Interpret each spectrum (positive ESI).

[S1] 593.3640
70.0647 26 C4H8N+ | 86.0960 6 C5H12N+ | 98.0596 3 | 116.0701 3
126.0549 7 C6H8NO2+ | 127.0863 22 C6H11N2O+ | 155.0814 36 C7H11N2O2+ | 156.0836 3
183.1487 8 C10H19N2O+ | 195.1121 5 C10H15N2O2+ | 211.1439 2 | 213.1226 4 C10H17N2O3+
222.1602 3 | 229.1543 100 C11H21N2O3+ | 230.1573 10 | 239.1494 3
240.1707 4 | 250.1547 16 C13H20N3O2+ | 326.2073 85 C16H28N3O4+ | 327.2108 13
365.2198 3 | 593.3652 72 C29H49N6O7+ (precursor)
Interpretation: Ion C29H49N6O7+, likely [M+H]+ of C29H48N6O7; structure open. (p = 0.98). tR 5.5 min.

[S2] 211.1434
70.0648 18 C4H8N+ | 86.0960 23 C5H12N+ | 98.0597 14 C5H8NO+ | 103.0551 11 C8H7+
120.0809 27 C8H10N+ (loss of C3H9NO2) | 138.1273 5 C9H16N+ (loss of C2H3NO2) | 154.0738 10 C7H10N2O2+• | 183.1500 10 C10H19N2O+ (loss of CO)
209.1275 5 | 211.1440 100 C11H19N2O2+ (precursor)
Interpretation: Composition C11H19N2O2+; not identified further. Likely class: Carboxylic acids and derivatives. (p = 1.00). tR 5.5 min.

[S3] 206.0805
92.0490 5 C6H6N+ | 93.0573 9 | 104.0496 9 C7H6N+ | 118.0647 7 C8H8N+ (loss of C3H4O3)
119.0362 10 | 119.0729 9 | 120.0441 25 C7H6NO+ (loss of C4H6O2) | 128.0502 5 C9H6N+ (loss of C2H6O3)
130.0644 5 C9H8N+ (loss of C2H4O3) | 133.0517 3 | 146.0598 58 C9H8NO+ (loss of C2H4O2) | 147.0657 13
174.0548 16 C10H8NO2+ (loss of CH4O) | 175.0622 100 C10H9NO2+• | 176.0663 13 | 206.0807 59 C11H12NO3+ (precursor)
Interpretation: Ion C11H12NO3+, likely [M+H]+ of C11H11NO3; structure open. (p = 0.98). tR 5.6 min.

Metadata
Sample origin: Burkholderia thailandensis
Instrument: impact II
Study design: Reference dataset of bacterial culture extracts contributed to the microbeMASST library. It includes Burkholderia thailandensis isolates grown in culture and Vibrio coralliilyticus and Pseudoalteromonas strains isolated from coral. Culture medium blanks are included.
Run details: material: bacterial culture extract; extract: ethyl acetate (100%)
